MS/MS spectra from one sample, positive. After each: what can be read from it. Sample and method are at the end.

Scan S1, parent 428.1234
{"peaks": [[144.0655, 999, "C6H10NO3+"], [134.0270, 151, "C4H8NO2S+"], [186.0583, 135, "C8H12NO2S+"], [169.0318, 97, "C8H9O2S+"], [188.0706, 94, "C11H10NO2+"], [215.1391, 92, "C10H19N2O3+"], [160.0427, 89, "C6H10NO2S+"], [232.0639, 85], [176.0376, 78, "C6H10NO3S+"], [118.0321, 63, "C4H8NOS+"], [137.0458, 59, "C5H5N4O+"], [256.0638, 40], [145.0687, 39], [274.0742, 37], [345.1444, 36], [214.0532, 33], [136.0618, 30], [205.0973, 30], [178.0535, 28], [228.0687, 26], [244.1294, 21], [250.0745, 16]]}
Identity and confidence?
C16H22N5O7S+; most likely C16H21N5O7S as [M+H]+. No structure assigned. Class: 5'-deoxyribonucleosides. Confidence 0.94. tR 1.0 min.
Chance of each structure for C16H21N5O7S [M+H]+: CC(=O)NC(CCSCC1OC(n2cnc3c(O)ncnc32)C(O)C1O)C(=O)O (in silico), p=22% | other, p=78%

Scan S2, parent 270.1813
{"peaks": [[270.1812, 999, "C13H24N3O3+ (precursor)"], [211.1441, 991, "C11H19N2O2+ (loss of C2H5NO)"], [228.1707, 795, "C11H22N3O2+ (loss of C2H2O)"], [212.1476, 74], [126.0913, 70, "C7H12NO+ (loss of C6H12N2O2)"], [210.1601, 69, "C11H20N3O+ (loss of C2H4O2)"], [229.1746, 57], [183.1492, 50, "C10H19N2O+ (loss of C3H5NO2)"], [242.1864, 43, "C12H24N3O2+ (loss of CO)"], [252.1706, 34], [127.0866, 31], [112.0757, 22], [129.1020, 15], [193.1337, 15], [149.0054, 12]]}
Best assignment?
C13H24N3O3+; most likely C13H23N3O3 as [M+H]+. No structure assigned. Class: Carboxylic acids and derivatives. Confidence 0.87. tR 1.7 min.
Chance of each structure for C13H23N3O3 [M+H]+: CC(=O)NCCCCC1NC(=O)C(C(C)C)NC1=O (in silico), p=16% | other, p=84%

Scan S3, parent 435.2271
{"peaks": [[221.0955, 999], [150.0584, 782, "C5H12NO2S+"], [187.1441, 769, "C9H19N2O2+"], [197.1284, 763, "C10H17N2O2+"], [215.1392, 515, "C10H19N2O3+"], [268.1655, 459, "C13H22N3O3+ (loss of C5H13NO3S)"], [173.0921, 413, "C7H13N2O3+"], [142.1227, 270, "C8H16NO+"], [142.0475, 177], [290.0857, 175], [145.0971, 147, "C6H13N2O2+"], [322.1431, 120, "C12H24N3O5S+ (loss of C6H11NO)"], [158.0439, 76, "C6H8NO4+"], [175.0900, 75, "C7H15N2OS+"], [104.0529, 61, "C4H10NS+"], [127.0866, 57, "C6H11N2O+"], [399.1762, 56], [223.1442, 49, "C12H19N2O2+"], [316.0649, 47], [198.1316, 41], [417.1849, 41], [169.1336, 40]]}
Annotation?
C18H35N4O6S+; most likely C18H34N4O6S as [M+H]+. No structure assigned. Class: Polypeptides. Confidence 0.94. tR 1.8 min.

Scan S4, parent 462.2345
{"peaks": [[226.1186, 999, "C10H16N3O3+"], [198.1236, 235, "C9H16N3O2+"], [115.0866, 225, "C5H11N2O+"], [347.1713, 117, "C17H23N4O4+ (loss of C5H9NO2)"], [373.1869, 117, "C19H25N4O4+ (loss of C3H7NO2)"], [462.2328, 59, "C22H32N5O6+ (precursor)"], [229.1187, 54, "C10H17N2O4+"], [227.1218, 49], [201.1230, 43, "C9H17N2O3+"], [259.1075, 43, "C14H15N2O3+"], [445.2078, 38], [231.1127, 36], [237.1231, 33], [120.0808, 30], [348.1557, 27], [233.1494, 23], [328.1656, 21], [261.1449, 21], [375.1660, 19], [215.1389, 18], [365.1812, 18], [157.0609, 17]]}
Best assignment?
C22H32N5O6+; most likely C22H31N5O6 as [M+H]+. No structure assigned. Class: Polypeptides. Confidence 1.00. tR 1.8 min.
Chance of each structure for C22H31N5O6 [M+H]+: CC(NC(=O)C(Cc1ccccc1)NC(=O)C(CCC(N)=O)NC(=O)C1CCCN1)C(=O)O (in silico), p=23% | other, p=77%

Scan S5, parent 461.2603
{"peaks": [[229.1184, 999, "C10H17N2O4+"], [233.1497, 727, "C10H21N2O4+"], [201.1234, 459, "C9H17N2O3+"], [215.1391, 248, "C10H19N2O3+"], [183.1129, 118, "C9H15N2O2+"], [296.1970, 97, "C15H26N3O3+ (loss of C5H11NO5)"], [330.1662, 88, "C14H24N3O6+ (loss of C6H13NO2)"], [230.1218, 66], [342.2031, 63, "C16H28N3O5+ (loss of C4H9NO3)"], [129.1021, 62, "C6H13N2O+"], [243.1340, 50, "C11H19N2O4+"], [230.1123, 48, "C9H16N3O4+"], [314.2070, 48, "C15H28N3O4+ (loss of C5H9NO4)"], [312.1549, 48, "C14H22N3O5+ (loss of C6H15NO3)"], [234.1528, 46], [228.1340, 44, "C10H18N3O3+"], [120.0658, 40, "C4H10NO3+"], [202.1267, 34], [443.2473, 34], [314.3567, 33], [136.0618, 29], [212.1025, 28]]}
What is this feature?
C20H37N4O8+; most likely C20H36N4O8 as [M+H]+. No structure assigned. Confidence 0.99. tR 2.1 min.

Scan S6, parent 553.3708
{"peaks": [[129.1022, 999, "C6H13N2O+"], [197.1284, 358, "C10H17N2O2+"], [325.2232, 239, "C16H29N4O3+"], [169.1335, 227, "C9H17N2O+"], [229.1548, 208, "C11H21N2O3+"], [357.2497, 198, "C17H33N4O4+ (loss of C10H16N2O2)"], [553.3708, 150, "C27H49N6O6+ (precursor)"], [244.1288, 141, "C10H18N3O4+"], [228.1712, 57, "C11H22N3O2+"], [130.1057, 47], [226.1553, 45, "C11H20N3O2+"], [314.3671, 32], [358.2529, 31], [326.2267, 31], [353.2188, 28], [293.1129, 27], [339.2383, 24], [314.3815, 21], [136.0757, 20], [171.1128, 18], [183.1493, 18], [211.1441, 18]]}
What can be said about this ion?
C27H49N6O6+; most likely C27H48N6O6 as [M+H]+. No structure assigned. Class: Polypeptides. Confidence 0.99. tR 2.2 min.
Chance of each structure for C27H48N6O6 [M+H]+: CCC(C)C(NC(=O)C1CCCN1C(=O)C(CCCCN)NC(=O)C(NC(=O)C1CCCN1)C(C)C)C(=O)O (in silico), p=11% | CCCC(NC(=O)C1CCCN1)C(=O)NC(CCCCN)C(=O)NC(CC(C)C)C(=O)N1CCCC1C(=O)O (in silico), p=3% | CC(C)CC(NC(=O)C1CCCN1C(=O)C(CCCCN)NC(=O)C(NC(=O)C1CCCN1)C(C)C)C(=O)O (in silico), p=3% | other, p=83%

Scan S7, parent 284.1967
{"peaks": [[225.1598, 999, "C12H21N2O2+ (loss of C2H5NO)"], [284.1968, 963, "C14H26N3O3+ (precursor)"], [242.1863, 833, "C12H24N3O2+ (loss of C2H2O)"], [224.1757, 81, "C12H22N3O+ (loss of C2H4O2)"], [126.0914, 73, "C7H12NO+ (loss of C7H14N2O2)"], [226.1633, 63], [243.1901, 56], [266.1862, 52, "C14H24N3O2+ (loss of H2O)"], [197.1649, 46, "C11H21N2O+ (loss of C3H5NO2)"], [267.1126, 37], [256.2020, 33], [207.1492, 24], [112.0758, 21], [169.0971, 18], [141.1022, 18], [129.1022, 16], [249.1023, 14]]}
Annotation?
C14H26N3O3+; most likely C14H25N3O3 as [M+H]+. No structure assigned. Confidence 0.73. tR 2.3 min.
Chance of each structure for C14H25N3O3 [M+H]+: CC(=O)NCCCCC1NC(=O)C(CC(C)C)NC1=O (in silico), p=13% | other, p=87%

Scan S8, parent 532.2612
{"peaks": [[229.1183, 999, "C10H17N2O4+"], [247.1289, 659, "C10H19N2O5+"], [201.1233, 420, "C9H17N2O3+"], [286.1398, 309, "C12H20N3O5+"], [173.0558, 297, "C6H9N2O4+"], [401.1663, 266, "C16H25N4O8+ (loss of C6H13NO2)"], [240.1342, 218, "C11H18N3O3+"], [132.1019, 138, "C6H14NO2+"], [127.0502, 136, "C5H7N2O2+"], [288.0823, 115], [258.1446, 102, "C11H20N3O4+"], [145.0607, 89, "C5H9N2O3+"], [183.1127, 84, "C9H15N2O2+"], [268.1293, 83, "C12H18N3O4+"], [344.1454, 71, "C14H22N3O7+ (loss of C8H16N2O3)"], [230.1216, 65], [241.1183, 62, "C11H17N2O4+"], [383.1569, 60, "C16H23N4O7+ (loss of C6H15NO3)"], [212.0918, 60, "C10H14NO4+"], [248.1322, 60], [360.2135, 56, "C16H30N3O6+ (loss of C6H8N2O4)"], [187.1077, 55, "C8H15N2O3+"]]}
What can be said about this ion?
C22H38N5O10+; most likely C22H37N5O10 as [M+H]+. No structure assigned. Confidence 0.99. tR 2.6 min.

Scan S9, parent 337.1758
{"peaks": [[164.1071, 999, "C10H14NO+ (loss of C7H11NO4)"], [128.0706, 893, "C6H10NO2+"], [291.1702, 702, "C16H23N2O3+ (loss of CH2O2)"], [165.0910, 360, "C10H13O2+ (loss of C7H12N2O3)"], [147.0804, 322, "C10H11O+ (loss of C7H14N2O4)"], [337.1775, 179, "C17H25N2O5+ (precursor)"], [177.1022, 120, "C10H13N2O+ (loss of C7H12O4)"], [119.0856, 117, "C9H11+"], [274.1435, 103, "C16H20NO3+ (loss of CH5NO2)"], [210.1127, 91, "C11H16NO3+ (loss of C6H9NO2)"], [120.0808, 86, "C8H10N+"], [182.1174, 77, "C10H16NO2+ (loss of C7H9NO3)"], [292.1736, 76], [129.0697, 70, "C10H9+"], [320.1490, 65, "C17H22NO5+ (loss of NH3)"], [114.0549, 63, "C5H8NO2+"], [121.0647, 61, "C8H9O+"], [165.1105, 60], [192.1019, 56, "C11H14NO2+ (loss of C6H11NO3)"], [148.1122, 52, "C10H14N+ (loss of C7H11NO5)"], [123.0803, 47, "C8H11O+"], [256.1330, 45, "C16H18NO2+ (loss of CH7NO3)"]]}
Best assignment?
C17H25N2O5+; most likely C17H24N2O5 as [M+H]+. No structure assigned. Class: Carboxylic acids and derivatives. Confidence 0.74. tR 2.7 min.

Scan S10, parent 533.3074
{"peaks": [[533.3082, 999, "C26H41N6O6+ (precursor)"], [402.2137, 300, "C20H28N5O4+ (loss of C6H13NO2)"], [157.1085, 212, "C6H13N4O+"], [377.2072, 203, "C20H29N2O5+ (loss of C6H12N4O)"], [420.2242, 196, "C20H30N5O5+ (loss of C6H11NO)"], [516.2807, 195, "C26H38N5O6+ (loss of NH3)"], [497.2874, 133, "C26H37N6O4+ (loss of 2 H2O)"], [515.2975, 122, "C26H39N6O5+ (loss of H2O)"], [112.0869, 65, "C5H10N3+"], [218.1176, 60, "C13H16NO2+"], [474.2599, 59, "C25H36N3O6+ (loss of CH5N3)"], [403.1945, 49], [272.1602, 46, "C12H22N3O4+"], [343.1658, 41, "C19H23N2O4+ (loss of C7H18N4O2)"], [187.1442, 37, "C9H19N2O2+"], [517.2853, 35], [385.1874, 33, "C20H25N4O4+ (loss of C6H16N2O2)"], [403.2217, 33, "C22H31N2O5+ (loss of C4H10N4O)"], [215.1392, 29, "C10H19N2O3+"], [140.0817, 24, "C6H10N3O+"], [378.2104, 22], [150.0582, 21]]}
Annotation?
C26H41N6O6+; most likely C26H40N6O6 as [M+H]+. No structure assigned. Class: Carboxylic acids and derivatives. Confidence 0.93. tR 3.1 min.

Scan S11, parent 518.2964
{"peaks": [[287.1390, 999, "C16H19N2O3+"], [159.0918, 967, "C10H11N2+"], [304.1655, 443, "C16H22N3O3+"], [288.1321, 130, "C12H20N2O6+•"], [187.1439, 116, "C9H19N2O2+"], [215.1390, 97, "C10H19N2O3+"], [270.1240, 84, "C15H16N3O2+"], [260.1395, 82, "C14H18N3O2+"], [187.0868, 78, "C11H11N2O+"], [197.1283, 70, "C10H17N2O2+"], [383.2077, 66, "C21H27N4O3+ (loss of C5H13NO3)"], [132.0807, 65, "C9H10N+"], [201.1230, 65, "C9H17N2O3+"], [377.2065, 47, "C20H29N2O5+ (loss of C6H11N3O)"], [160.0949, 44], [259.1433, 44, "C15H19N2O2+"], [405.2119, 42, "C20H29N4O5+ (loss of C6H11NO)"], [142.1225, 40], [130.0650, 35], [170.0602, 35], [144.0809, 34], [218.1175, 30]]}
What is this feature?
C26H40N5O6+; most likely C26H39N5O6 as [M+H]+. No structure assigned. Class: Polypeptides. Confidence 0.96. tR 3.3 min.
Chance of each structure for C26H39N5O6 [M+H]+: CCC(C)C(NC(=O)C(N)C(C)O)C(=O)NC(Cc1c[nH]c2ccccc12)C(=O)NC(C(=O)O)C(C)C (in silico), p=8% | CC(C)CC(NC(=O)C(N)C(C)O)C(=O)NC(Cc1c[nH]c2ccccc12)C(=O)NC(C(=O)O)C(C)C (in silico), p=4% | other, p=88%

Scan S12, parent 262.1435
{"peaks": [[216.1384, 999, "C14H18NO+ (loss of CH2O2)"], [262.1438, 886, "C15H20NO3+ (precursor)"], [234.1489, 568, "C14H20NO2+ (loss of CO)"], [199.1118, 345, "C14H15O+ (loss of CH5NO2)"], [107.0492, 303, "C7H7O+ (loss of C8H13NO2)"], [171.1169, 291, "C13H15+ (loss of C2H5NO3)"], [169.0861, 225, "C9H13O3+ (loss of C6H7N)"], [188.1434, 220, "C13H18N+ (loss of C2H2O3)"], [133.0648, 192, "C9H9O+ (loss of C6H11NO2)"], [122.0965, 172, "C8H12N+ (loss of C7H8O3)"], [128.0706, 163, "C6H10NO2+ (loss of C9H10O)"], [157.0648, 133, "C11H9O+ (loss of C4H11NO2)"], [110.0965, 126, "C7H12N+ (loss of C8H8O3)"], [105.0700, 106, "C8H9+ (loss of C7H11NO3)"], [131.0491, 105, "C9H7O+ (loss of C6H13NO2)"], [114.0550, 104, "C5H8NO2+ (loss of C10H12O)"], [129.0699, 97, "C10H9+ (loss of C5H11NO3)"], [181.1011, 92, "C14H13+ (loss of CH7NO3)"], [131.0856, 91, "C10H11+ (loss of C5H9NO3)"], [173.0962, 80, "C12H13O+ (loss of C3H7NO2)"], [217.1417, 76], [101.0597, 74, "C5H9O2+ (loss of C10H11NO)"]]}
Best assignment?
C15H20NO3+; most likely C15H19NO3 as [M+H]+. No structure assigned. Confidence 0.84. tR 3.3 min.

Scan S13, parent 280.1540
{"peaks": [[234.1488, 999, "C14H20NO2+ (loss of CH2O2)"], [216.1383, 578, "C14H18NO+ (loss of CH2O2 + H2O)"], [171.1168, 305, "C13H15+ (loss of C2H7NO4)"], [110.0964, 177, "C7H12N+ (loss of C8H10O4)"], [188.1433, 168, "C13H18N+ (loss of C2H4O4)"], [199.1116, 142, "C14H15O+ (loss of CH7NO3)"], [128.0706, 121, "C6H10NO2+ (loss of C9H12O2)"], [122.0964, 114, "C8H12N+ (loss of C7H10O4)"], [133.0648, 105, "C9H9O+ (loss of C6H13NO3)"], [129.0699, 98, "C10H9+ (loss of C5H13NO4)"], [107.0492, 94, "C7H7O+ (loss of C8H15NO3)"], [235.1524, 93], [105.0699, 91, "C8H9+ (loss of C7H13NO4)"], [131.0855, 91, "C10H11+ (loss of C5H11NO4)"], [181.1013, 69, "C14H13+ (loss of CH9NO4)"], [262.1435, 66, "C15H20NO3+ (loss of H2O)"], [217.1221, 58, "C14H17O2+ (loss of CH5NO2)"], [156.1021, 57, "C8H14NO2+ (loss of C7H8O2)"], [157.0647, 57], [114.0550, 57, "C5H8NO2+ (loss of C10H14O2)"], [131.0492, 52, "C9H7O+ (loss of C6H15NO3)"], [239.0888, 51]]}
Identity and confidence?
Composition C15H22NO4+; not identified further. Confidence 1.00. tR 3.5 min.

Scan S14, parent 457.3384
{"peaks": [[213.1598, 999, "C11H21N2O2+"], [245.1860, 858, "C12H25N2O3+"], [185.1649, 791, "C10H21N2O+"], [199.1805, 94, "C11H23N2O+"], [227.1754, 78, "C12H23N2O2+"], [326.2435, 75, "C17H32N3O3+ (loss of C6H13NO2)"], [186.1685, 52], [246.1895, 50], [214.1632, 47], [231.1707, 44, "C11H23N2O3+"], [132.1019, 36], [281.2222, 28], [354.2400, 14], [344.2541, 12], [186.1753, 10]]}
Identity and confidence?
C23H45N4O5+; most likely C23H44N4O5 as [M+H]+. No structure assigned. Confidence 0.99. tR 3.7 min.

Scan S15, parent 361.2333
{"peaks": [[177.0870, 999, "C6H13N2O4+ (loss of C11H20O2)"], [131.0815, 603, "C5H11N2O2+"], [113.0709, 235, "C5H9N2O+"], [159.0765, 115, "C6H11N2O3+"], [114.0550, 104, "C5H8NO2+"], [315.2277, 85, "C16H31N2O4+ (loss of CH2O2)"], [116.0706, 78], [343.2228, 49, "C17H31N2O5+ (loss of H2O)"], [297.2173, 33], [178.0906, 32], [149.1325, 27, "C11H17+"], [361.2337, 26, "C17H33N2O6+ (precursor)"], [149.0922, 19], [132.0849, 12], [325.2125, 12, "C17H29N2O4+ (loss of 2 H2O)"], [111.0806, 11, "C7H11O+"]]}
Best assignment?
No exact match. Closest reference: 3-hydroxyundecanoyl glutamic acid, CCCCCCCCC(O)CC(=O)NC(CCC(=O)O)C(=O)O ([M+H]+ 332.2068), shifted by +29.0265 (+CH3N). 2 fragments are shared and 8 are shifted. That gives C17H32N2O6 ([M+H]+). The formula is firmer than the structure. tR 3.7 min.

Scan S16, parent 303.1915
{"peaks": [[177.0870, 999, "C6H13N2O4+ (loss of C8H14O)"], [131.0815, 554, "C5H11N2O2+ (loss of C9H16O3)"], [113.0709, 277, "C5H9N2O+ (loss of C9H18O4)"], [114.0549, 114], [159.0765, 112, "C6H11N2O3+ (loss of C8H16O2)"], [116.0706, 111, "C5H10NO2+ (loss of C9H17NO3)"], [257.1859, 59, "C13H25N2O3+ (loss of CH2O2)"], [127.1117, 49, "C8H15O+ (loss of C6H12N2O4)"], [178.0904, 39], [149.0921, 23], [109.1012, 18, "C8H13+ (loss of C6H14N2O5)"], [132.0847, 17], [285.1809, 15, "C14H25N2O4+ (loss of H2O)"], [132.0655, 11], [303.1912, 10, "C14H27N2O5+ (precursor)"]]}
Best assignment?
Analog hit: a known compound | CCCCCCCC(=O)NC(CCO)C(=O)O | [M+H]+ | delta +57.0215 | +C2H3NO. 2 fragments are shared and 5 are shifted. So [M+H]+ of C14H26N2O5. The scaffold is a hypothesis. tR 4.1 min.

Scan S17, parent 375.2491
{"peaks": [[177.0870, 999, "C6H13N2O4+ (loss of C12H22O2)"], [131.0815, 486, "C5H11N2O2+"], [113.0709, 216, "C5H9N2O+"], [159.0764, 108, "C6H11N2O3+"], [311.2328, 99, "C17H31N2O3+ (loss of CH2O2 + H2O)"], [114.0550, 85], [116.0706, 74], [357.2385, 70, "C18H33N2O5+ (loss of H2O)"], [329.2435, 40, "C17H33N2O4+ (loss of CH2O2)"], [339.2278, 36, "C18H31N2O4+ (loss of 2 H2O)"], [178.0902, 30], [163.1482, 25, "C12H19+"], [149.0919, 15], [375.2490, 15, "C18H35N2O6+ (precursor)"], [312.2367, 12], [123.0804, 11], [132.0849, 11], [181.1585, 11, "C12H21O+ (loss of C6H14N2O5)"]]}
Best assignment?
Level 3: related to the [M+H]+ ion of 3-hydroxylauroyl threonine, CCCCCCCCCC(O)CC(=O)NC(C(=O)O)C(C)O, with +C2H3NO (+57.0215 Da). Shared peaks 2, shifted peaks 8. So [M+H]+ of C18H34N2O6. The scaffold is a hypothesis. tR 4.2 min.

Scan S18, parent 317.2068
{"peaks": [[177.0870, 999, "C6H13N2O4+ (loss of C9H16O)"], [131.0815, 559, "C5H11N2O2+ (loss of C10H18O3)"], [113.0709, 274, "C5H9N2O+"], [114.0550, 108, "C5H8NO2+"], [159.0765, 108, "C6H11N2O3+ (loss of C9H18O2)"], [116.0706, 104], [271.2015, 46], [141.1273, 43, "C9H17O+ (loss of C6H12N2O4)"], [178.0903, 32], [149.0921, 20], [123.1168, 18, "C9H15+ (loss of C6H14N2O5)"], [132.0846, 14], [317.2068, 12, "C15H29N2O5+ (precursor)"], [299.1964, 10]]}
Which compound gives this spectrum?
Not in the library, but it fragments like Glu-C9:0 (CCCCCCCCC(=O)NC(CCC(=O)O)C(=O)O) offset by +29.0265 = +CH3N. (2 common, 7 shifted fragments) Likely C15H28N2O5, observed as [M+H]+. The formula is firmer than the structure. tR 4.7 min.

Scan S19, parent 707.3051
{"peaks": [[126.0549, 999, "C6H8NO2+"], [273.1080, 640, "C11H17N2O6+"], [162.0761, 377, "C6H12NO4+"], [213.0869, 216, "C9H13N2O4+"], [195.0764, 212, "C9H11N2O3+"], [310.1107, 178, "C15H20NO4S+"], [223.0787, 110, "C12H15O2S+"], [153.0659, 106, "C7H9N2O2+"], [279.1413, 96, "C16H23O2S+"], [144.0655, 88, "C6H10NO3+"], [305.0801, 83], [177.0658, 68, "C9H9N2O2+"], [255.0975, 57, "C11H15N2O5+"], [274.1118, 44], [112.0392, 35], [127.0583, 31], [268.1002, 29], [237.0871, 23], [251.0730, 17], [219.0763, 16], [311.1143, 16], [342.1397, 15]]}
Which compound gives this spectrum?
Level 4: C31H47NO14S | [M+NH4]+. tR 5.1 min.

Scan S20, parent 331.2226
{"peaks": [[177.0870, 999, "C6H13N2O4+ (loss of C10H18O)"], [131.0815, 501, "C5H11N2O2+"], [113.0709, 274, "C5H9N2O+"], [116.0706, 128, "C5H10NO2+"], [114.0550, 120, "C5H8NO2+"], [159.0765, 119, "C6H11N2O3+ (loss of C10H20O2)"], [285.2172, 43, "C15H29N2O3+ (loss of CH2O2)"], [178.0903, 38], [169.0858, 28], [155.1433, 23], [149.0919, 21], [132.0849, 19], [123.0805, 17], [109.0648, 12], [109.1011, 12], [137.1323, 12], [121.1012, 11]]}
Which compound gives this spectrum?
C16H31N2O5+; most likely C16H30N2O5 as [M+H]+. No structure assigned. Class: Carboxylic acids and derivatives. Confidence 0.87. tR 5.3 min.

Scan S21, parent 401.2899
{"peaks": [[109.1012, 999, "C8H13+"], [127.0390, 766, "C6H7O3+"], [109.0285, 699, "C6H5O2+"], [123.1168, 567, "C9H15+"], [383.2794, 437, "C22H39O5+ (loss of H2O)"], [297.2976, 381], [123.0803, 372, "C8H11O+"], [123.0417, 310], [137.1325, 238, "C10H17+"], [111.1169, 218, "C8H15+"], [113.0595, 185, "C6H9O2+"], [137.0572, 173], [151.1480, 158, "C11H19+"], [101.0597, 152, "C5H9O2+"], [111.0440, 140, "C6H7O2+"], [121.1011, 133, "C9H13+"], [129.0545, 128, "C6H9O3+"], [239.2366, 127, "C16H31O+ (loss of C6H10O5)"], [109.0647, 126, "C7H9O+"], [135.1166, 122, "C10H15+"], [139.0753, 119, "C8H11O2+"], [125.1324, 111, "C9H17+"]]}
Best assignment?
Composition C22H41O6+; not identified further. Confidence 0.99. tR 7.3 min.

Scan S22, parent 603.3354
{"peaks": [[603.3345, 999, "C28H52NaO12+ (precursor)"], [441.2825, 115, "C22H42NaO7+ (loss of C6H10O5)"], [203.0526, 22, "C6H12NaO6+"], [123.0804, 21, "C8H11O+"], [137.0960, 14, "C9H13O+"], [123.0417, 14, "C5H8NaO2+"], [442.2854, 13], [113.0597, 12, "C6H9O2+"], [101.0596, 12, "C5H9O2+"], [204.0867, 9], [111.0804, 7, "C7H11O+"], [124.0839, 6]]}
Best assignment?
C28H52NaO12+; most likely C28H52O12 as [M+Na]+. No structure assigned. Confidence 0.92. tR 7.3 min.

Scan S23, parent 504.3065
{"peaks": [[461.2637, 999, "C21H43NaO7P+ (loss of C2H5N)"], [443.2532, 207, "C21H41NaO6P+ (loss of C2H7NO)"], [462.2669, 149], [341.3049, 89, "C21H41O3+ (loss of C2H7NNaO4P)"], [504.3060, 78, "C23H48NNaO7P+ (precursor)"], [120.9661, 34], [444.2565, 26], [195.0035, 24, "C3H9NaO6P+"], [145.9979, 23, "C2H6NNaO3P+"], [164.0085, 22, "C2H8NNaO4P+"], [123.0805, 16], [381.2975, 16, "C21H42NaO4+ (loss of C2H6NO3P)"], [342.3087, 14], [113.0596, 12], [176.9920, 11, "C3H7NaO5P+"]]}
Annotation?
Lipid LPE 18:0 (C23H48NO7P, [M+Na]+), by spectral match. Compound class: lysophosphatidylethanolamine. tR 7.6 min.

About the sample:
Organism: Streptomyces sp.
Instrument: Q Exactive
Study design: Culture extracts of about 100 Streptomyces strains grown on ISP-2 agar medium were profiled by untargeted LC-MS/MS to expand public MS/MS data on actinomycete natural products. The design is a survey of many strains, with no treatment comparison.
Preparation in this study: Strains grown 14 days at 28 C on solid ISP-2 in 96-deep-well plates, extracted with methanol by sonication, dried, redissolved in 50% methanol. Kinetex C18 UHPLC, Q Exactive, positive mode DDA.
Time: 14 days
Medium: ISP-2 agar
Material: culture extract
Extract: methanol
Method: C18 reversed phase, positive mode DDA, Q Exactive
Study: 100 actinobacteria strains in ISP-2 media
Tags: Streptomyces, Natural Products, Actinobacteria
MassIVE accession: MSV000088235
